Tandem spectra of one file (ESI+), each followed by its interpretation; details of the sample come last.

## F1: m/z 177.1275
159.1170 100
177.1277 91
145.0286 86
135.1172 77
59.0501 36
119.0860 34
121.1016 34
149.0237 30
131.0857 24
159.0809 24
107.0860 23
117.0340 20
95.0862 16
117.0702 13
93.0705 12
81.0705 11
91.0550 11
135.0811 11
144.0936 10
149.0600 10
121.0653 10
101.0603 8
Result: The ion is C12H17O+. Possibly formed in the source. tR 789 s.
Peak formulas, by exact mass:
  m/z 59.0501 C3H7O+
  m/z 81.0705 C6H9+ loss of C6H8O
  m/z 91.0550 C7H7+ loss of C5H10O
  m/z 93.0705 C7H9+ loss of C5H8O
  m/z 95.0862 C7H11+ loss of C5H6O
  m/z 107.0860 C8H11+ loss of C4H6O
  m/z 117.0702 C9H9+ loss of C3H8O
  m/z 119.0860 C9H11+ loss of C3H6O
  m/z 121.0653 C8H9O+ loss of C4H8
  m/z 121.1016 C9H13+ loss of C3H4O
  m/z 131.0857 C10H11+ loss of C2H6O
  m/z 135.0811 C9H11O+ loss of C3H6
  m/z 135.1172 C10H15+ loss of C2H2O
  m/z 144.0936 C11H12+•
  m/z 159.1170 C12H15+ loss of H2O
  m/z 177.1277 C12H17O+ precursor

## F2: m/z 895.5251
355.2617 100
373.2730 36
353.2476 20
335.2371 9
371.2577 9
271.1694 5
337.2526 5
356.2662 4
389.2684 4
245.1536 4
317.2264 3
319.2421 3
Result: No annotation. tR 790 s.

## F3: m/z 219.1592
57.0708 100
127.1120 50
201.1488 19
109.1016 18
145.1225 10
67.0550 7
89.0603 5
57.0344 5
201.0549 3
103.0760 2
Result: [M+H]+ of MG 8:0, C11H22O4; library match, given at the level the spectrum supports. Compound class: monoacylglycerol. tR 790 s.
Peak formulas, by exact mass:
  m/z 57.0344 C3H5O+
  m/z 57.0708 C4H9+
  m/z 67.0550 C5H7+
  m/z 89.0603 C4H9O2+
  m/z 103.0760 C5H11O2+
  m/z 109.1016 C8H13+
  m/z 127.1120 C8H15O+ loss of C3H8O3
  m/z 145.1225 C8H17O2+ loss of C3H6O2
  m/z 201.1488 C11H21O3+ loss of H2O

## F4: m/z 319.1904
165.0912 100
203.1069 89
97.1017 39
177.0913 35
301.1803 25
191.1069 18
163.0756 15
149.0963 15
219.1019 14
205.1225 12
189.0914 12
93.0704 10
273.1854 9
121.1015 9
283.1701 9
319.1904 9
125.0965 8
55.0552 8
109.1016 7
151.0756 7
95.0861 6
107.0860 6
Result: The ion is C19H27O4+. tR 792 s.
Peak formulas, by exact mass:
  m/z 55.0552 C4H7+
  m/z 93.0704 C7H9+
  m/z 95.0861 C7H11+
  m/z 97.1017 C7H13+
  m/z 107.0860 C8H11+
  m/z 109.1016 C8H13+
  m/z 121.1015 C9H13+
  m/z 125.0965 C8H13O+
  m/z 149.0963 C10H13O+
  m/z 151.0756 C9H11O2+
  m/z 163.0756 C10H11O2+
  m/z 165.0912 C10H13O2+
  m/z 177.0913 C11H13O2+
  m/z 189.0914 C12H13O2+
  m/z 191.1069 C12H15O2+
  m/z 203.1069 C13H15O2+
  m/z 205.1225 C13H17O2+
  m/z 219.1019 C13H15O3+
  m/z 273.1854 C18H25O2+ loss of CH2O2
  m/z 283.1701 C19H23O2+ loss of 2 H2O
  m/z 301.1803 C19H25O3+ loss of H2O
  m/z 319.1904 C19H27O4+ precursor

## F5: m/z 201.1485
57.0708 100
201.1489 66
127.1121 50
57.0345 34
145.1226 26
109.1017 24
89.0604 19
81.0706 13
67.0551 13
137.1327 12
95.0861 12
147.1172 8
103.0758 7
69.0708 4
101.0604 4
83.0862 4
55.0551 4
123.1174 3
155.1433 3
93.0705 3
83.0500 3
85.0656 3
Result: The ion is C11H21O3+. tR 794 s.
Peak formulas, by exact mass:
  m/z 57.0345 C3H5O+
  m/z 57.0708 C4H9+
  m/z 67.0551 C5H7+
  m/z 69.0708 C5H9+
  m/z 81.0706 C6H9+
  m/z 83.0862 C6H11+
  m/z 95.0861 C7H11+
  m/z 101.0604 C5H9O2+
  m/z 103.0758 C5H11O2+ loss of C6H10O
  m/z 109.1017 C8H13+ loss of C3H8O3
  m/z 127.1121 C8H15O+ loss of C3H6O2
  m/z 137.1327 C10H17+ loss of CH2O2 + H2O
  m/z 145.1226 C8H17O2+ loss of C3H4O
  m/z 147.1172 C11H15+ loss of 3 H2O
  m/z 201.1489 C11H21O3+ precursor

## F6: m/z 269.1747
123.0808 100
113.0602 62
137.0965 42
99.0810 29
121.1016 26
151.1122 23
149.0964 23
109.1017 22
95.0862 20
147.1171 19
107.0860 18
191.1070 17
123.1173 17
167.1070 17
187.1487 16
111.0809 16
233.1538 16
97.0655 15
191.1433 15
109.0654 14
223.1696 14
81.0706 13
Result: The ion is C15H25O4+. tR 798 s.
Peak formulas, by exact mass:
  m/z 81.0706 C6H9+
  m/z 95.0862 C7H11+
  m/z 97.0655 C6H9O+
  m/z 99.0810 C6H11O+
  m/z 107.0860 C8H11+
  m/z 109.0654 C7H9O+
  m/z 109.1017 C8H13+
  m/z 111.0809 C7H11O+
  m/z 113.0602 C6H9O2+
  m/z 121.1016 C9H13+
  m/z 123.0808 C8H11O+
  m/z 123.1173 C9H15+
  m/z 137.0965 C9H13O+
  m/z 147.1171 C11H15+
  m/z 149.0964 C10H13O+
  m/z 151.1122 C10H15O+
  m/z 167.1070 C10H15O2+
  m/z 187.1487 C14H19+ loss of CH6O4
  m/z 191.1070 C12H15O2+ loss of C3H10O2
  m/z 191.1433 C13H19O+ loss of C2H6O3
  m/z 223.1696 C14H23O2+ loss of CH2O2
  m/z 233.1538 C15H21O2+ loss of 2 H2O

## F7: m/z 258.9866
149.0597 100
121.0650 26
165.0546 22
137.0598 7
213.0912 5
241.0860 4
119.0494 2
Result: No confident match or formula. tR 798 s.

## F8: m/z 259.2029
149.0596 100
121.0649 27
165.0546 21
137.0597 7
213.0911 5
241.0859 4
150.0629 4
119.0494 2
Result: No annotation. tR 798 s.

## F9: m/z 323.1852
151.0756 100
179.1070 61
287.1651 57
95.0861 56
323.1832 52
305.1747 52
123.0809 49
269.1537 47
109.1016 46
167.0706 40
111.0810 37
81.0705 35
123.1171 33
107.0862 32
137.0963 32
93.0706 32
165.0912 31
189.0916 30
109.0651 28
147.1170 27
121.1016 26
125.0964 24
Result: Unassigned. tR 799 s.

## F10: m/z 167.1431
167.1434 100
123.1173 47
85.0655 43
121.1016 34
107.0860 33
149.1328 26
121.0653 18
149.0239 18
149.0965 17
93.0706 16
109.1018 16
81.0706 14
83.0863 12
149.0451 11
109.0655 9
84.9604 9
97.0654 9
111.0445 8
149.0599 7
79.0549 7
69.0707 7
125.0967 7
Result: The ion is C11H19O+. tR 799 s.
Peak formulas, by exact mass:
  m/z 69.0707 C5H9+ loss of C6H10O
  m/z 79.0549 C6H7+ loss of C5H12O
  m/z 81.0706 C6H9+ loss of C5H10O
  m/z 83.0863 C6H11+ loss of C5H8O
  m/z 85.0655 C5H9O+ loss of C6H10
  m/z 93.0706 C7H9+ loss of C4H10O
  m/z 97.0654 C6H9O+ loss of C5H10
  m/z 107.0860 C8H11+ loss of C3H8O
  m/z 109.0655 C7H9O+ loss of C4H10
  m/z 109.1018 C8H13+ loss of C3H6O
  m/z 121.1016 C9H13+ loss of C2H6O
  m/z 123.1173 C9H15+ loss of C2H4O
  m/z 125.0967 C8H13O+ loss of C3H6
  m/z 149.1328 C11H17+ loss of H2O
  m/z 167.1434 C11H19O+ precursor

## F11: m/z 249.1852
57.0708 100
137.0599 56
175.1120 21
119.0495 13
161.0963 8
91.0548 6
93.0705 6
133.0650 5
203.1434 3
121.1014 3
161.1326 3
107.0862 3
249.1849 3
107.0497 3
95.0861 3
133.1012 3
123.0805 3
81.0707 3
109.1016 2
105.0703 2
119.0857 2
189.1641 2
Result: The ion is C16H25O2+. tR 799 s.
Peak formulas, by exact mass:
  m/z 57.0708 C4H9+
  m/z 91.0548 C7H7+
  m/z 93.0705 C7H9+
  m/z 119.0495 C8H7O+
  m/z 133.0650 C9H9O+
  m/z 137.0599 C8H9O2+
  m/z 161.0963 C11H13O+ loss of C5H12O
  m/z 175.1120 C12H15O+ loss of C4H10O
  m/z 249.1849 C16H25O2+ precursor

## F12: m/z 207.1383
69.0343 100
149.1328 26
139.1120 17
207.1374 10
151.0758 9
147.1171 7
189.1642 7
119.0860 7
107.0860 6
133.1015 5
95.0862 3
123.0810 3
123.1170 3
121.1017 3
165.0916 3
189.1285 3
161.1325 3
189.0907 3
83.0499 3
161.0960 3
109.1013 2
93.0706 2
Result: The ion is C13H19O2+. tR 800 s.
Peak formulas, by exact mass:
  m/z 69.0343 C4H5O+
  m/z 107.0860 C8H11+
  m/z 119.0860 C9H11+ loss of C4H8O2
  m/z 133.1015 C10H13+ loss of C3H6O2
  m/z 139.1120 C9H15O+ loss of C4H4O
  m/z 147.1171 C11H15+ loss of C2H4O2
  m/z 149.1328 C11H17+ loss of C2H2O2
  m/z 151.0758 C9H11O2+ loss of C4H8
  m/z 207.1374 C13H19O2+ precursor

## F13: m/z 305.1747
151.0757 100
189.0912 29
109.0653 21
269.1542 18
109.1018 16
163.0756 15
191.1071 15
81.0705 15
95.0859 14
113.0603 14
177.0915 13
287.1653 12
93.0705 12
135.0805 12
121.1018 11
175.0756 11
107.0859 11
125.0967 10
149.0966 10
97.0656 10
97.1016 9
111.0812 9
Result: The ion is C18H25O4+. tR 801 s.
Peak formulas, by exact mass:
  m/z 81.0705 C6H9+
  m/z 93.0705 C7H9+
  m/z 95.0859 C7H11+
  m/z 97.0656 C6H9O+
  m/z 97.1016 C7H13+
  m/z 107.0859 C8H11+
  m/z 109.0653 C7H9O+
  m/z 109.1018 C8H13+
  m/z 111.0812 C7H11O+
  m/z 113.0603 C6H9O2+
  m/z 121.1018 C9H13+
  m/z 125.0967 C8H13O+
  m/z 135.0805 C9H11O+
  m/z 149.0966 C10H13O+
  m/z 151.0757 C9H11O2+
  m/z 163.0756 C10H11O2+
  m/z 175.0756 C11H11O2+
  m/z 177.0915 C11H13O2+
  m/z 189.0912 C12H13O2+
  m/z 191.1071 C12H15O2+
  m/z 269.1542 C18H21O2+ loss of 2 H2O
  m/z 287.1653 C18H23O3+ loss of H2O

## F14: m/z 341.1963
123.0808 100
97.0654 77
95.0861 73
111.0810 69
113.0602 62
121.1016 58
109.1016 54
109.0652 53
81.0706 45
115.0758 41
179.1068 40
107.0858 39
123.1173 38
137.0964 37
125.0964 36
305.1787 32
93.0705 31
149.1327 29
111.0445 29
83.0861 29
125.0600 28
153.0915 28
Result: Best ion formula, uncertain: C18H29O6+. tR 801 s.
Peak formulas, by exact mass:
  m/z 81.0706 C6H9+
  m/z 83.0861 C6H11+
  m/z 93.0705 C7H9+
  m/z 95.0861 C7H11+
  m/z 97.0654 C6H9O+
  m/z 107.0858 C8H11+
  m/z 109.0652 C7H9O+
  m/z 109.1016 C8H13+
  m/z 111.0445 C6H7O2+
  m/z 111.0810 C7H11O+
  m/z 113.0602 C6H9O2+
  m/z 115.0758 C6H11O2+
  m/z 121.1016 C9H13+
  m/z 123.0808 C8H11O+
  m/z 123.1173 C9H15+
  m/z 125.0600 C7H9O2+
  m/z 125.0964 C8H13O+
  m/z 137.0964 C9H13O+
  m/z 149.1327 C11H17+
  m/z 153.0915 C9H13O2+
  m/z 179.1068 C11H15O2+

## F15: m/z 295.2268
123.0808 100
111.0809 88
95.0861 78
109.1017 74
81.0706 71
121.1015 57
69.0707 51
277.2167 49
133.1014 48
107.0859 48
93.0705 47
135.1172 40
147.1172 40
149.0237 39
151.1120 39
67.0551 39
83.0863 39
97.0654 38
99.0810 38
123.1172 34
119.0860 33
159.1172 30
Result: The ion is C18H31O3+. tR 803 s.
Peak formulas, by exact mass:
  m/z 67.0551 C5H7+
  m/z 69.0707 C5H9+
  m/z 81.0706 C6H9+
  m/z 83.0863 C6H11+
  m/z 93.0705 C7H9+
  m/z 95.0861 C7H11+
  m/z 97.0654 C6H9O+
  m/z 99.0810 C6H11O+
  m/z 107.0859 C8H11+
  m/z 109.1017 C8H13+
  m/z 111.0809 C7H11O+
  m/z 119.0860 C9H11+
  m/z 121.1015 C9H13+
  m/z 123.0808 C8H11O+
  m/z 123.1172 C9H15+
  m/z 133.1014 C10H13+
  m/z 135.1172 C10H15+
  m/z 147.1172 C11H15+
  m/z 151.1120 C10H15O+
  m/z 159.1172 C12H15+
  m/z 277.2167 C18H29O2+ loss of H2O

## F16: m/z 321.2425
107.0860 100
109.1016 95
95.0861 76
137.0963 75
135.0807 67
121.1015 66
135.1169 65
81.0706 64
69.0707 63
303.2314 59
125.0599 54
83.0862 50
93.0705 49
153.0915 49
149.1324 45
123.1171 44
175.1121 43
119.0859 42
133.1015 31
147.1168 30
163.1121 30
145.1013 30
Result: The ion is C20H33O3+. tR 803 s.
Peak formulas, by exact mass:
  m/z 69.0707 C5H9+
  m/z 81.0706 C6H9+
  m/z 83.0862 C6H11+
  m/z 93.0705 C7H9+
  m/z 95.0861 C7H11+
  m/z 107.0860 C8H11+
  m/z 109.1016 C8H13+
  m/z 119.0859 C9H11+
  m/z 121.1015 C9H13+
  m/z 123.1171 C9H15+
  m/z 125.0599 C7H9O2+
  m/z 133.1015 C10H13+
  m/z 135.0807 C9H11O+
  m/z 135.1169 C10H15+
  m/z 137.0963 C9H13O+
  m/z 145.1013 C11H13+
  m/z 147.1168 C11H15+
  m/z 149.1324 C11H17+
  m/z 153.0915 C9H13O2+
  m/z 163.1121 C11H15O+
  m/z 175.1121 C12H15O+

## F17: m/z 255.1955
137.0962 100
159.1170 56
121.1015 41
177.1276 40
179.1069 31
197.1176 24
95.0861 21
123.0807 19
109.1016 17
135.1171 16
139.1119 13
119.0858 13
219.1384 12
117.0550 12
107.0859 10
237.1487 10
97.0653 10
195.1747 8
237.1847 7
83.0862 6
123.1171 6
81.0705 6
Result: The ion is C15H27O3+. tR 804 s.
Peak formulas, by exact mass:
  m/z 81.0705 C6H9+
  m/z 83.0862 C6H11+
  m/z 95.0861 C7H11+
  m/z 97.0653 C6H9O+
  m/z 107.0859 C8H11+
  m/z 109.1016 C8H13+
  m/z 117.0550 C5H9O3+
  m/z 119.0858 C9H11+
  m/z 121.1015 C9H13+
  m/z 123.0807 C8H11O+
  m/z 123.1171 C9H15+
  m/z 135.1171 C10H15+
  m/z 137.0962 C9H13O+
  m/z 139.1119 C9H15O+
  m/z 159.1170 C12H15+ loss of C3H12O3
  m/z 177.1276 C12H17O+ loss of C3H10O2
  m/z 195.1747 C13H23O+ loss of C2H4O2
  m/z 197.1176 C11H17O3+ loss of C4H10
  m/z 237.1847 C15H25O2+ loss of H2O

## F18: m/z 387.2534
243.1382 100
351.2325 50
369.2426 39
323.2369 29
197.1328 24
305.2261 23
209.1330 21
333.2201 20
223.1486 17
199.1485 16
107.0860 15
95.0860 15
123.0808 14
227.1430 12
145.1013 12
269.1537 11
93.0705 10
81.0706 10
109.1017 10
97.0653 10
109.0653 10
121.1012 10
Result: The ion is C24H35O4+. Likely class: Steroids and steroid derivatives. Possibly formed in the source. tR 804 s.
Peak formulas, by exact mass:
  m/z 81.0706 C6H9+
  m/z 93.0705 C7H9+
  m/z 95.0860 C7H11+
  m/z 97.0653 C6H9O+
  m/z 107.0860 C8H11+
  m/z 109.0653 C7H9O+
  m/z 109.1017 C8H13+
  m/z 121.1012 C9H13+
  m/z 123.0808 C8H11O+
  m/z 145.1013 C11H13+
  m/z 197.1328 C15H17+
  m/z 199.1485 C15H19+
  m/z 209.1330 C16H17+
  m/z 223.1486 C17H19+
  m/z 227.1430 C16H19O+
  m/z 243.1382 C16H19O2+
  m/z 269.1537 C18H21O2+
  m/z 323.2369 C23H31O+ loss of CH2O2 + H2O
  m/z 351.2325 C24H31O2+ loss of 2 H2O
  m/z 369.2426 C24H33O3+ loss of H2O

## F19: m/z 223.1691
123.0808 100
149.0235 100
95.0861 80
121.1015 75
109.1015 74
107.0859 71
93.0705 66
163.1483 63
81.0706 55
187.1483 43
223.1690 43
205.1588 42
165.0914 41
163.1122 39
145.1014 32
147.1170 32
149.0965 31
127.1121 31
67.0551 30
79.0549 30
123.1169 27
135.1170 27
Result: The ion is C14H23O2+. tR 804 s.
Peak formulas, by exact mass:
  m/z 67.0551 C5H7+
  m/z 79.0549 C6H7+
  m/z 81.0706 C6H9+
  m/z 93.0705 C7H9+
  m/z 95.0861 C7H11+
  m/z 107.0859 C8H11+
  m/z 109.1015 C8H13+
  m/z 121.1015 C9H13+
  m/z 123.0808 C8H11O+
  m/z 123.1169 C9H15+
  m/z 127.1121 C8H15O+ loss of C6H8O
  m/z 135.1170 C10H15+ loss of C4H8O2
  m/z 145.1014 C11H13+ loss of C3H10O2
  m/z 147.1170 C11H15+ loss of C3H8O2
  m/z 149.0965 C10H13O+ loss of C4H10O
  m/z 163.1122 C11H15O+ loss of C3H8O
  m/z 163.1483 C12H19+ loss of C2H4O2
  m/z 165.0914 C10H13O2+ loss of C4H10
  m/z 187.1483 C14H19+ loss of 2 H2O
  m/z 205.1588 C14H21O+ loss of H2O
  m/z 223.1690 C14H23O2+ precursor

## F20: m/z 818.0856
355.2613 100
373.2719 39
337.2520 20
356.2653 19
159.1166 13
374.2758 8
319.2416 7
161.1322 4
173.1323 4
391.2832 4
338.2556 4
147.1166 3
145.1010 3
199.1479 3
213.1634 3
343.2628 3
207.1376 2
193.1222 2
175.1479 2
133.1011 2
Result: Not annotated. tR 805 s.

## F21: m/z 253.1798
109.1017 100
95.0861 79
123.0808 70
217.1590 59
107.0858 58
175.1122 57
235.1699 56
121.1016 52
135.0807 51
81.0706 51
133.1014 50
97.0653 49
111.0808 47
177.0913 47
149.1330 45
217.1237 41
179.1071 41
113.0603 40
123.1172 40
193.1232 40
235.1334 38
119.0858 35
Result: Ion C15H25O3+, likely [M+H]+ of C15H24O3; structure open. tR 806 s.
Peak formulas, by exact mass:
  m/z 81.0706 C6H9+
  m/z 95.0861 C7H11+
  m/z 97.0653 C6H9O+
  m/z 107.0858 C8H11+
  m/z 109.1017 C8H13+
  m/z 111.0808 C7H11O+
  m/z 113.0603 C6H9O2+
  m/z 119.0858 C9H11+
  m/z 121.1016 C9H13+
  m/z 123.0808 C8H11O+
  m/z 123.1172 C9H15+
  m/z 133.1014 C10H13+
  m/z 135.0807 C9H11O+
  m/z 149.1330 C11H17+
  m/z 175.1122 C12H15O+ loss of C3H10O2
  m/z 179.1071 C11H15O2+ loss of C4H10O
  m/z 193.1232 C12H17O2+ loss of C3H8O
  m/z 217.1590 C15H21O+ loss of 2 H2O
  m/z 235.1699 C15H23O2+ loss of H2O

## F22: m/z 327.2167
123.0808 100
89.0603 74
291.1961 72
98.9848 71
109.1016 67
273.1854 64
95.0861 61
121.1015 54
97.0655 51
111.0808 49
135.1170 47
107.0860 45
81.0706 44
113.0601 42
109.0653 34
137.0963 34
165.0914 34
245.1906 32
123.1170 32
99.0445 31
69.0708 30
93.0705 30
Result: Precursor ion composition C18H31O5+; no structure assigned. tR 807 s.
Peak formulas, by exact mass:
  m/z 69.0708 C5H9+
  m/z 81.0706 C6H9+
  m/z 93.0705 C7H9+
  m/z 95.0861 C7H11+
  m/z 97.0655 C6H9O+
  m/z 99.0445 C5H7O2+
  m/z 107.0860 C8H11+
  m/z 109.0653 C7H9O+
  m/z 109.1016 C8H13+
  m/z 111.0808 C7H11O+
  m/z 113.0601 C6H9O2+
  m/z 121.1015 C9H13+
  m/z 123.0808 C8H11O+
  m/z 123.1170 C9H15+
  m/z 135.1170 C10H15+
  m/z 137.0963 C9H13O+
  m/z 165.0914 C10H13O2+
  m/z 245.1906 C17H25O+ loss of CH6O4
  m/z 273.1854 C18H25O2+ loss of 3 H2O
  m/z 291.1961 C18H27O3+ loss of 2 H2O

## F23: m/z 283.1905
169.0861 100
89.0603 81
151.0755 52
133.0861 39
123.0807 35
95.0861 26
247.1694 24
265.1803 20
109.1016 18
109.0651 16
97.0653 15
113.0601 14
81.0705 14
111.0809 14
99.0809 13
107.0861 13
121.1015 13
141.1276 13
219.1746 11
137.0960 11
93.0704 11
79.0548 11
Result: Ion C16H27O4+, likely [M+H]+ of C16H26O4; structure open. tR 807 s.
Peak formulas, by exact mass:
  m/z 79.0548 C6H7+
  m/z 81.0705 C6H9+
  m/z 93.0704 C7H9+
  m/z 95.0861 C7H11+
  m/z 97.0653 C6H9O+
  m/z 99.0809 C6H11O+
  m/z 107.0861 C8H11+
  m/z 109.0651 C7H9O+
  m/z 109.1016 C8H13+
  m/z 111.0809 C7H11O+
  m/z 113.0601 C6H9O2+
  m/z 121.1015 C9H13+
  m/z 123.0807 C8H11O+
  m/z 137.0960 C9H13O+
  m/z 141.1276 C9H17O+
  m/z 151.0755 C9H11O2+
  m/z 169.0861 C9H13O3+
  m/z 219.1746 C15H23O+ loss of CH2O2 + H2O
  m/z 247.1694 C16H23O2+ loss of 2 H2O
  m/z 265.1803 C16H25O3+ loss of H2O

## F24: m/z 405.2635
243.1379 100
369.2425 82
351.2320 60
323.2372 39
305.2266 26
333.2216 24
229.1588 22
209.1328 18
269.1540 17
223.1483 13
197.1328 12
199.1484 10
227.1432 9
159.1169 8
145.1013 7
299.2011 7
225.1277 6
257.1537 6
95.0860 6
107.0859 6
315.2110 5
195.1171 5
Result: Ion C24H37O5+, likely [M+H]+ of C24H36O5; structure open. Likely class: Steroids and steroid derivatives. tR 808 s.
Peak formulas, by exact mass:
  m/z 95.0860 C7H11+
  m/z 107.0859 C8H11+
  m/z 145.1013 C11H13+
  m/z 159.1169 C12H15+
  m/z 195.1171 C15H15+
  m/z 197.1328 C15H17+
  m/z 199.1484 C15H19+
  m/z 209.1328 C16H17+
  m/z 227.1432 C16H19O+
  m/z 229.1588 C16H21O+
  m/z 243.1379 C16H19O2+
  m/z 257.1537 C17H21O2+
  m/z 299.2011 C20H27O2+
  m/z 305.2266 C23H29+
  m/z 315.2110 C24H27+ loss of H10O5
  m/z 323.2372 C23H31O+ loss of CH6O4
  m/z 333.2216 C24H29O+ loss of H8O4
  m/z 351.2320 C24H31O2+ loss of 3 H2O
  m/z 369.2425 C24H33O3+ loss of 2 H2O
Chance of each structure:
  14% 7beta-hydroxy-3,12-dioxo-5beta-cholan-24-oate, CC(CCC(=O)O)C1CCC2C3C(O)CC4CC(=O)CCC4(C)C3CC(=O)C12C as [M+H]+
  11% 3alpha,12alpha-Dihydroxy-6-oxo-5beta-chol-7-en-24-oic Acid, CC(CCC(=O)O)C1CCC2C3=CC(=O)C4CC(O)CCC4(C)C3CC(O)C21C as [M+H]+
  4% CC(CCC(=O)O)C1CCC2C3C(O)CC4CC(O)CCC4(C)C3C(=O)C(O)C12C as [M+H-H2O]+
  3% CC12CCC(O)CC1CC(=O)C1(C)C2CC(=O)C2(C)C(CCCC(=O)O)CCC21 as [M+H]+
  68% something else

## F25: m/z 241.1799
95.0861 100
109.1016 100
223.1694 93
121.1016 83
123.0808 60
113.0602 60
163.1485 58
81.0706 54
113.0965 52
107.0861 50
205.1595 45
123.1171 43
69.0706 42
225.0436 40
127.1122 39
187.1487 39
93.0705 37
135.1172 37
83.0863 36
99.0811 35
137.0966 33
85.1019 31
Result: Ion C14H25O3+, likely [M+H]+ of C14H24O3; structure open. tR 808 s.
Peak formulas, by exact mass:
  m/z 69.0706 C5H9+
  m/z 81.0706 C6H9+
  m/z 83.0863 C6H11+
  m/z 85.1019 C6H13+
  m/z 93.0705 C7H9+
  m/z 95.0861 C7H11+
  m/z 99.0811 C6H11O+
  m/z 107.0861 C8H11+
  m/z 109.1016 C8H13+
  m/z 113.0602 C6H9O2+
  m/z 113.0965 C7H13O+
  m/z 121.1016 C9H13+
  m/z 123.0808 C8H11O+
  m/z 123.1171 C9H15+
  m/z 127.1122 C8H15O+
  m/z 135.1172 C10H15+
  m/z 137.0966 C9H13O+
  m/z 163.1485 C12H19+ loss of C2H6O3
  m/z 187.1487 C14H19+ loss of 3 H2O
  m/z 205.1595 C14H21O+ loss of 2 H2O
  m/z 223.1694 C14H23O2+ loss of H2O

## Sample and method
Species: Mus musculus
Instrument: Q-Exactive
Study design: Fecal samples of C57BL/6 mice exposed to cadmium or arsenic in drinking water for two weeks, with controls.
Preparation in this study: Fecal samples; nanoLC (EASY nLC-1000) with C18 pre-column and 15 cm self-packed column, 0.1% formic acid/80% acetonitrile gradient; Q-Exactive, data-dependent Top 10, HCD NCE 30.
Run details: material: feces; strain: C57BL/6; medium: drinking water; method: nanoLC Q-Exactive positive DDA; time: 2 weeks exposure
Title: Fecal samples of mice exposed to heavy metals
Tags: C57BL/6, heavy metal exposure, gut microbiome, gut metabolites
